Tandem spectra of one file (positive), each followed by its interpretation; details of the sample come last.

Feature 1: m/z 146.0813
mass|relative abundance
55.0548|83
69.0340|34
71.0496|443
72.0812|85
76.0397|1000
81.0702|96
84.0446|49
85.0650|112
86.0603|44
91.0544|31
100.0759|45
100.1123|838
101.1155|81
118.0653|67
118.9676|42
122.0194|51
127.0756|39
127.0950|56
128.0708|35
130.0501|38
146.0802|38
Likely formula C6H11NO3 ([M+H]+, ion C6H12NO3+). Class: Carboxylic acids and derivatives. Retention 33 s.
Chance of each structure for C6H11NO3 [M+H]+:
- N-butyrylglycine, CCCC(=O)NCC(=O)O 0.07
- N-Isobutyrylglycine, CC(C)C(=O)NCC(=O)O 0.05
- other 0.88
Fragment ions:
- m/z 146.0802 C6H12NO3+ (precursor)
- m/z 100.0759 C5H10NO+
- m/z 86.0603 C4H8NO+
- m/z 85.0650 C5H9O+
- m/z 84.0446 C4H6NO+
- m/z 76.0397 C2H6NO2+
- m/z 72.0812 C4H10N+
- m/z 71.0496 C4H7O+
- m/z 55.0548 C4H7+

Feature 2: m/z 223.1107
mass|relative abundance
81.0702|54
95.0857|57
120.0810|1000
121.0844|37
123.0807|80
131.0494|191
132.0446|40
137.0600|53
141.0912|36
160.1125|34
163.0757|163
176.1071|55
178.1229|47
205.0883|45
Likely formula C11H14N2O3 ([M+H]+, ion C11H15N2O3+). Retention 45 s.
Fragment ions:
- m/z 163.0757 C10H11O2+
- m/z 137.0600 C8H9O2+
- m/z 131.0494 C9H7O+
- m/z 123.0807 C8H11O+
- m/z 120.0810 C8H10N+
- m/z 95.0857 C7H11+
- m/z 81.0702 C6H9+

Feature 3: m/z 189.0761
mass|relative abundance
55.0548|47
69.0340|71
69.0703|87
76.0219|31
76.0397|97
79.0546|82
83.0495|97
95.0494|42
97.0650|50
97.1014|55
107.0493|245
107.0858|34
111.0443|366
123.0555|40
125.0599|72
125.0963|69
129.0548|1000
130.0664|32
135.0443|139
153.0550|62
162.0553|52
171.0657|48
Likely formula C8H12O5 ([M+H]+, ion C8H13O5+). Retention 49 s.
Chance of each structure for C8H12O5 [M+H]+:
- 2-[(2S,5R)-5-(carboxymethyl)oxolan-2-yl]acetic acid, O=C(O)CC1CCC(CC(=O)O)O1 0.41
- other 0.59
Fragment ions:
- m/z 171.0657 C8H11O4+
- m/z 153.0550 C8H9O3+
- m/z 135.0443 C8H7O2+
- m/z 129.0548 C6H9O3+
- m/z 125.0599 C7H9O2+
- m/z 111.0443 C6H7O2+
- m/z 107.0493 C7H7O+
- m/z 97.0650 C6H9O+
- m/z 95.0494 C6H7O+
- m/z 83.0495 C5H7O+
- m/z 79.0546 C6H7+
- m/z 69.0703 C5H9+
- m/z 69.0340 C4H5O+
- m/z 55.0548 C4H7+

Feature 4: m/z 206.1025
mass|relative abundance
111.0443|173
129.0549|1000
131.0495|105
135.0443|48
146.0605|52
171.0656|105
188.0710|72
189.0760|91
Ion formula C8H16NO5+; adduct and structure open. Retention 51 s.
Fragment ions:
- m/z 189.0760 C8H13O5+
- m/z 171.0656 C8H11O4+
- m/z 135.0443 C8H7O2+
- m/z 129.0549 C6H9O3+
- m/z 111.0443 C6H7O2+

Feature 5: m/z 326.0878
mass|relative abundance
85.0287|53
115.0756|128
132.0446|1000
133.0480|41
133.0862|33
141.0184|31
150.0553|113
Likely formula C14H15NO8 ([M+H]+, ion C14H16NO8+). Class: Organooxygen compounds. Retention 53 s.
Chance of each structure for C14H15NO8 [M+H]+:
- O=C1Nc2ccccc2C1OC1OC(C(=O)O)C(O)C(O)C1O (in silico) 0.08
- Dihyroxy-1H-indole glucuronide I, O=C(O)C1OC(Oc2cc3[nH]ccc3cc2O)C(O)C(O)C1O 0.03
- other 0.89
Fragment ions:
- m/z 150.0553 C8H8NO2+
- m/z 132.0446 C8H6NO+
- m/z 115.0756 C6H11O2+
- m/z 85.0287 C4H5O2+

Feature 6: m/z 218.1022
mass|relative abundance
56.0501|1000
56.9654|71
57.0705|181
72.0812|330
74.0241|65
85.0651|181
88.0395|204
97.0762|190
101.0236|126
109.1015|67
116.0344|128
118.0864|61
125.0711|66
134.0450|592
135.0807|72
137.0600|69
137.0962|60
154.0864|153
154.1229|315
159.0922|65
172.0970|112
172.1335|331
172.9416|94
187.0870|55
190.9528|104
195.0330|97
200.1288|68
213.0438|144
Likely formula C9H15NO5 ([M+H]+, ion C9H16NO5+). Retention 71 s.
Chance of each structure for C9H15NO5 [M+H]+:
- 2-(pentanoylamino)butanedioic acid, CCCCC(=O)NC(CC(=O)O)C(=O)O (in silico) 0.19
- 2-(3-methylbutanoylamino)butanedioic acid, CC(C)CC(=O)NC(CC(=O)O)C(=O)O 0.07
- other 0.74
Fragment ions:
- m/z 172.0970 C8H14NO3+
- m/z 154.0864 C8H12NO2+
- m/z 137.0600 C8H9O2+
- m/z 134.0450 C4H8NO4+
- m/z 118.0864 C5H12NO2+
- m/z 116.0344 C4H6NO3+
- m/z 109.1015 C8H13+
- m/z 101.0236 C4H5O3+
- m/z 88.0395 C3H6NO2+
- m/z 85.0651 C5H9O+
- m/z 74.0241 C2H4NO2+
- m/z 72.0812 C4H10N+
- m/z 57.0705 C4H9+
- m/z 56.0501 C3H6N+

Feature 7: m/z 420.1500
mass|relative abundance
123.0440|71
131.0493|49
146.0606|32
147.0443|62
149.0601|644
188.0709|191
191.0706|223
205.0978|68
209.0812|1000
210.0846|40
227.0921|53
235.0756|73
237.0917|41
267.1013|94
Likely formula C17H22O11 ([M+NH4]+, ion C17H26NO11+). Retention 72 s.
Chance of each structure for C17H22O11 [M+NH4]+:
- O=C(CCC(O)Cc1ccc(O)c(O)c1)OC1OC(C(=O)O)C(O)C(O)C1O 0.18
- O=C(CCC(O)Cc1cc(O)cc(O)c1)OC1OC(C(=O)O)C(O)C(O)C1O 0.04
- other 0.78
Fragment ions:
- m/z 237.0917 C16H13O2+
- m/z 227.0921 C11H15O5+
- m/z 209.0812 C11H13O4+
- m/z 191.0706 C11H11O3+
- m/z 188.0709 C11H10NO2+
- m/z 149.0601 C9H9O2+
- m/z 147.0443 C9H7O2+
- m/z 131.0493 C9H7O+
- m/z 123.0440 C7H7O2+

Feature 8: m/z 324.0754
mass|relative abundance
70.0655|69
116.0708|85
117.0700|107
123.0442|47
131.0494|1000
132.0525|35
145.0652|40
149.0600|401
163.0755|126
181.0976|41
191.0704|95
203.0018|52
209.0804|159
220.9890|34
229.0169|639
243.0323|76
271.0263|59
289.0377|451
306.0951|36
Likely formula C11H14O8S ([M+NH4]+, ion C11H18NO8S+). Retention 75 s.
Chance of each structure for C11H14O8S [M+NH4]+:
- 4-hydroxy-5-(4-hydroxy-3-sulfooxyphenyl)pentanoic acid, O=C(O)CCC(O)Cc1ccc(O)c(OS(=O)(=O)O)c1 0.25
- 4-Hydroxy-5-(3',4'-dihydroxyphenyl)-valeric acid 4'-sulfate, O=C(O)CCC(O)Cc1ccc(OS(=O)(=O)O)c(O)c1 0.07
- 4-hydroxy-5-(dihydroxyphenyl)-valeric acid-O-sulphate, O=C(CCC(O)Cc1ccc(O)c(O)c1)OS(=O)(=O)O 0.03
- other 0.65
Fragment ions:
- m/z 289.0377 C11H13O7S+
- m/z 271.0263 C11H11O6S+
- m/z 243.0323 C10H11O5S+
- m/z 229.0169 C9H9O5S+
- m/z 203.0018 C7H7O5S+
- m/z 163.0755 C10H11O2+
- m/z 149.0600 C9H9O2+
- m/z 131.0494 C9H7O+
- m/z 123.0442 C7H7O2+
- m/z 117.0700 C9H9+

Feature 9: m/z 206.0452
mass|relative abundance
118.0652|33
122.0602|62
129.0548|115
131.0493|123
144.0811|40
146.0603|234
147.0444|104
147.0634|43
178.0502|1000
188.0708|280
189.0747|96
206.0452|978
Ion formula C10H8NO4+; adduct and structure open. Retention 78 s.
Chance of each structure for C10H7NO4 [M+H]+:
- xanthurenic acid, O=C(O)c1cc(O)c2cccc(O)c2n1 0.30
- (8-hydroxy-4-oxo-1H-quinolin-2-yl) formate, O=COc1cc(=O)c2cccc(O)c2[nH]1 0.06
- N-(7-hydroxy-2-oxochromen-3-yl)formamide, O=CNc1cc2ccc(O)cc2oc1=O (in silico) 0.03
- other 0.61
Fragment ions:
- m/z 206.0452 C10H8NO4+ (precursor)
- m/z 178.0502 C9H8NO3+
- m/z 147.0444 C9H7O2+
- m/z 131.0493 C9H7O+
- m/z 122.0602 C7H8NO+

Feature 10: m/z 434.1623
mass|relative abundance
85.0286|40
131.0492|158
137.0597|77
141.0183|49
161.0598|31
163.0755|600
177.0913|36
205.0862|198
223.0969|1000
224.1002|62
Not annotated. Retention 98 s.

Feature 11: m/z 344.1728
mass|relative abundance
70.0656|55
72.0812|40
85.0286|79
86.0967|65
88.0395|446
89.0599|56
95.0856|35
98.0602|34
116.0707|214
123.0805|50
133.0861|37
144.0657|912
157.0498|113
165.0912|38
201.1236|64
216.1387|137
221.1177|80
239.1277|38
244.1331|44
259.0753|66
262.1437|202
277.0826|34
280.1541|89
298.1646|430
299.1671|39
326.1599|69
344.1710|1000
Likely formula C16H25NO7 ([M+H]+, ion C16H26NO7+). Retention 103 s.
Fragment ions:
- m/z 344.1710 C16H26NO7+ (precursor)
- m/z 326.1599 C16H24NO6+
- m/z 298.1646 C15H24NO5+
- m/z 280.1541 C15H22NO4+
- m/z 262.1437 C15H20NO3+
- m/z 244.1331 C15H18NO2+
- m/z 239.1277 C13H19O4+
- m/z 221.1177 C13H17O3+
- m/z 216.1387 C14H18NO+
- m/z 165.0912 C10H13O2+
- m/z 157.0498 C7H9O4+
- m/z 144.0657 C6H10NO3+
- m/z 133.0861 C6H13O3+
- m/z 123.0805 C8H11O+
- m/z 116.0707 C5H10NO2+
- m/z 89.0599 C4H9O2+
- m/z 88.0395 C3H6NO2+
- m/z 86.0967 C5H12N+
- m/z 85.0286 C4H5O2+
- m/z 72.0812 C4H10N+
- m/z 70.0656 C4H8N+

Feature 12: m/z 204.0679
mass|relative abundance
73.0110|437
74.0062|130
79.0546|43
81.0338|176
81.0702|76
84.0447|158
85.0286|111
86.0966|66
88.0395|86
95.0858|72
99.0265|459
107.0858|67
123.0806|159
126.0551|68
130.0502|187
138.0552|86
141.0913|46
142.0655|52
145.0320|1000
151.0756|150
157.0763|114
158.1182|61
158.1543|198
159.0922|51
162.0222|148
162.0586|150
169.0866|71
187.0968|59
Likely formula C8H13NO3S ([M+H]+, ion C8H14NO3S+). Class: Carboxylic acids and derivatives. Retention 110 s.
Chance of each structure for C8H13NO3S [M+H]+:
- N-acetyl-S-allylcysteine, C=CCSCC(NC(C)=O)C(=O)O 0.52
- other 0.48
Fragment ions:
- m/z 162.0586 C6H12NO2S+
- m/z 162.0222 C5H8NO3S+
- m/z 145.0320 C6H9O2S+
- m/z 141.0913 C8H13O2+
- m/z 138.0552 C7H8NO2+
- m/z 130.0502 C5H8NO3+
- m/z 126.0551 C6H8NO2+
- m/z 123.0806 C8H11O+
- m/z 107.0858 C8H11+
- m/z 99.0265 C5H7S+
- m/z 95.0858 C7H11+
- m/z 88.0395 C3H6NO2+
- m/z 86.0966 C5H12N+
- m/z 85.0286 C4H5O2+
- m/z 84.0447 C4H6NO+
- m/z 81.0702 C6H9+
- m/z 81.0338 C5H5O+
- m/z 79.0546 C6H7+
- m/z 74.0062 C2H4NS+
- m/z 73.0110 C3H5S+

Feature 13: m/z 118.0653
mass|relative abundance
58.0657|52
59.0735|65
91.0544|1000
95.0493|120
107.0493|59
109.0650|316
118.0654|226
Ion formula C8H8N+; adduct and structure open. Retention 111 s.
Fragment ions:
- m/z 118.0654 C8H8N+ (precursor)
- m/z 91.0544 C7H7+

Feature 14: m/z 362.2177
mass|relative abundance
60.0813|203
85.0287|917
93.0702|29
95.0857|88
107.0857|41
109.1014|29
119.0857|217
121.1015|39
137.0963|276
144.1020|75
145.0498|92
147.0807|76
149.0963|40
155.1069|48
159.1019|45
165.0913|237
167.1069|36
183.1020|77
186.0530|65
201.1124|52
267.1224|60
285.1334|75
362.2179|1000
Lipid CAR 10:1;O3 (C17H31NO7, [M+H]+); chains and positions are not fixed. Retention 123 s.
Fragment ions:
- m/z 362.2179 C17H32NO7+ (precursor)
- m/z 285.1334 C14H21O6+
- m/z 267.1224 C14H19O5+
- m/z 201.1124 C10H17O4+
- m/z 183.1020 C10H15O3+
- m/z 165.0913 C10H13O2+
- m/z 159.1019 C8H15O3+
- m/z 155.1069 C9H15O2+
- m/z 149.0963 C10H13O+
- m/z 147.0807 C10H11O+
- m/z 145.0498 C6H9O4+
- m/z 144.1020 C7H14NO2+
- m/z 137.0963 C9H13O+
- m/z 121.1015 C9H13+
- m/z 119.0857 C9H11+
- m/z 107.0857 C8H11+
- m/z 95.0857 C7H11+
- m/z 85.0287 C4H5O2+
- m/z 60.0813 C3H10N+

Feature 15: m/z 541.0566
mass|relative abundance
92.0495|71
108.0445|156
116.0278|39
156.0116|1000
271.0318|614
Unknown. Retention 128 s.

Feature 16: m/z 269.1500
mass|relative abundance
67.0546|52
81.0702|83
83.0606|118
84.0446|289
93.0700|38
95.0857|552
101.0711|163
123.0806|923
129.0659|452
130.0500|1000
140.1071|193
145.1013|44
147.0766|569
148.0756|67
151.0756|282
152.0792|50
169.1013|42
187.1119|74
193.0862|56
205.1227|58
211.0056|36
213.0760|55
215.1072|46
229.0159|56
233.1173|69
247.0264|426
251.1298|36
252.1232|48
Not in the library, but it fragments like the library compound (CC=CC=CC(=O)NC(CCC(N)=O)C(=O)O) offset by +28.0313 = +C2H4. (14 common, 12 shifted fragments) Likely C13H20N2O4, observed as [M+H]+. Treat the relationship as a lead only. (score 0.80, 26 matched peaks). Retention 137 s.
Fragment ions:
- m/z 252.1232 C13H18NO4+
- m/z 151.0756 C9H11O2+
- m/z 147.0766 C5H11N2O3+
- m/z 145.1013 C11H13+
- m/z 140.1071 C8H14NO+
- m/z 130.0500 C5H8NO3+
- m/z 129.0659 C5H9N2O2+
- m/z 123.0806 C8H11O+
- m/z 101.0711 C4H9N2O+
- m/z 95.0857 C7H11+
- m/z 84.0446 C4H6NO+
- m/z 83.0606 C4H7N2+
- m/z 81.0702 C6H9+
- m/z 67.0546 C5H7+

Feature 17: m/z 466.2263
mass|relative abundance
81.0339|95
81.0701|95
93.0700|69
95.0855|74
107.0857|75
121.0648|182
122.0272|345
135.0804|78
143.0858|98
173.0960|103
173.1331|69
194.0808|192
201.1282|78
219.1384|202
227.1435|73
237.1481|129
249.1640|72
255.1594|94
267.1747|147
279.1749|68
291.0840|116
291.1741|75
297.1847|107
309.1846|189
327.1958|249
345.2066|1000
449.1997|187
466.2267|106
Likely formula C24H35NO6S ([M+H]+, ion C24H36NO6S+). Retention 145 s.
Fragment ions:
- m/z 466.2267 C24H36NO6S+ (precursor)
- m/z 449.1997 C24H33O6S+
- m/z 345.2066 C21H29O4+
- m/z 327.1958 C21H27O3+
- m/z 309.1846 C21H25O2+
- m/z 297.1847 C20H25O2+
- m/z 291.1741 C21H23O+
- m/z 279.1749 C20H23O+
- m/z 267.1747 C19H23O+
- m/z 255.1594 C14H23O4+
- m/z 249.1640 C19H21+
- m/z 237.1481 C14H21O3+
- m/z 227.1435 C16H19O+
- m/z 219.1384 C14H19O2+
- m/z 201.1282 C14H17O+
- m/z 194.0808 C10H12NO3+
- m/z 173.1331 C13H17+
- m/z 173.0960 C12H13O+
- m/z 143.0858 C11H11+
- m/z 135.0804 C9H11O+
- m/z 122.0272 C3H8NO2S+
- m/z 121.0648 C8H9O+
- m/z 107.0857 C8H11+
- m/z 95.0855 C7H11+
- m/z 93.0700 C7H9+
- m/z 81.0701 C6H9+
- m/z 81.0339 C5H5O+

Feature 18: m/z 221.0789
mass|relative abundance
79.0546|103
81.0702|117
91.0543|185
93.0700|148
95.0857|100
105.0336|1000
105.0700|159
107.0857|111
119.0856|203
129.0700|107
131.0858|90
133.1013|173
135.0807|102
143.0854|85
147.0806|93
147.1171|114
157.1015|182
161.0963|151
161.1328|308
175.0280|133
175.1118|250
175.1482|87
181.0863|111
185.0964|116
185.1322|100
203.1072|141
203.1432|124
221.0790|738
Likely formula C10H14O4 ([M+Na]+, ion C10H14NaO4+). Another ion of the same compound would help confirm this. Retention 155 s.
Fragment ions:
- m/z 221.0790 C10H14NaO4+ (precursor)
- m/z 181.0863 C10H13O3+
- m/z 147.0806 C10H11O+
- m/z 135.0807 C9H11O+
- m/z 129.0700 C10H9+
- m/z 119.0856 C9H11+
- m/z 107.0857 C8H11+
- m/z 105.0700 C8H9+
- m/z 105.0336 C7H5O+
- m/z 95.0857 C7H11+
- m/z 93.0700 C7H9+
- m/z 91.0543 C7H7+
- m/z 81.0702 C6H9+
- m/z 79.0546 C6H7+

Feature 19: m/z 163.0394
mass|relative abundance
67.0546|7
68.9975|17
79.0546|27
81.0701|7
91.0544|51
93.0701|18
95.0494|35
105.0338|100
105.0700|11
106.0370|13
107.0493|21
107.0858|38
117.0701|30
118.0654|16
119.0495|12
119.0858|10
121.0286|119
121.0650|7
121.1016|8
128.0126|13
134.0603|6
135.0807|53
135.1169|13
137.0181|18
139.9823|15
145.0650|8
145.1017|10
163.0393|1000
Likely formula C9H6O3 ([M+H]+, ion C9H7O3+). Retention 170 s.
Fragment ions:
- m/z 163.0393 C9H7O3+ (precursor)
- m/z 121.0286 C7H5O2+
- m/z 119.0495 C8H7O+
- m/z 107.0493 C7H7O+
- m/z 105.0338 C7H5O+
- m/z 91.0544 C7H7+
- m/z 79.0546 C6H7+
- m/z 68.9975 C3HO2+

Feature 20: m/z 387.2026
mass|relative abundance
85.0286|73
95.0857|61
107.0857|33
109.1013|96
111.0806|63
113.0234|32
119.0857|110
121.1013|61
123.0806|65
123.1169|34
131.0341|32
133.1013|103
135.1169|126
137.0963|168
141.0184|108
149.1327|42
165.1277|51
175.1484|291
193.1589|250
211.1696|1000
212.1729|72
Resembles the [M+H]+ spectrum of 2-Cyclohexen-1-one, 3-[3-(beta-D-glucopyranosyloxy)butyl]-2,4,4-trimethyl- (CC(CC=C1C(C)C(=O)CCC1(C)C)OC1OC(CO)C(O)C(O)C1O, m/z 373.2221); the precursor differs by +O -H2. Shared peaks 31, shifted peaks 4. Likely C19H30O8, observed as [M+H]+. Reads as CH2 oxidized to a carbonyl. The formula is firmer than the structure. Retention 171 s.
Fragment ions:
- m/z 211.1696 C13H23O2+
- m/z 193.1589 C13H21O+
- m/z 175.1484 C13H19+
- m/z 165.1277 C11H17O+
- m/z 149.1327 C11H17+
- m/z 141.0184 C6H5O4+
- m/z 137.0963 C9H13O+
- m/z 135.1169 C10H15+
- m/z 133.1013 C10H13+
- m/z 123.1169 C9H15+
- m/z 123.0806 C8H11O+
- m/z 121.1013 C9H13+
- m/z 119.0857 C9H11+
- m/z 111.0806 C7H11O+
- m/z 109.1013 C8H13+
- m/z 107.0857 C8H11+
- m/z 95.0857 C7H11+
- m/z 85.0286 C4H5O2+

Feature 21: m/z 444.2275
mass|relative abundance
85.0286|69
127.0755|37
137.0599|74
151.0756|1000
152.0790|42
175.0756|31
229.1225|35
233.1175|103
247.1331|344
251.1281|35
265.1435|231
No annotation. Retention 171 s.

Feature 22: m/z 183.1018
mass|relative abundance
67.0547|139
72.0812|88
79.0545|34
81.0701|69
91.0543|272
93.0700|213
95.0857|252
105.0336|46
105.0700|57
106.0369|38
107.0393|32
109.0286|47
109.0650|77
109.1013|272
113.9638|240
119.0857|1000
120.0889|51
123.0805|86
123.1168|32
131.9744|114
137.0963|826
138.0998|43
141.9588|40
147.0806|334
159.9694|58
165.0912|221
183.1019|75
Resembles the [M+H-H2O]+ spectrum of Sebacic acid (O=C(O)CCCCCCCCC(=O)O, m/z 185.1172); the precursor differs by -H2. (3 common, 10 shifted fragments) That gives C10H15O3+. The scaffold is a hypothesis. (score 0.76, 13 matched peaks). Retention 178 s.
Fragment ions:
- m/z 183.1019 C10H15O3+ (precursor)
- m/z 165.0912 C10H13O2+
- m/z 147.0806 C10H11O+
- m/z 137.0963 C9H13O+
- m/z 119.0857 C9H11+
- m/z 109.1013 C8H13+
- m/z 105.0700 C8H9+
- m/z 95.0857 C7H11+
- m/z 93.0700 C7H9+
- m/z 91.0543 C7H7+
- m/z 81.0701 C6H9+
- m/z 79.0545 C6H7+
- m/z 67.0547 C5H7+

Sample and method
Organism or sample type: Homo sapiens
Acquired on: Q Exactive
Material: urine
Extract: methanol
Clinical group: healthy
Method: C18 positive ESI, Q Exactive
Study: Amerindians UrbanizationGradient
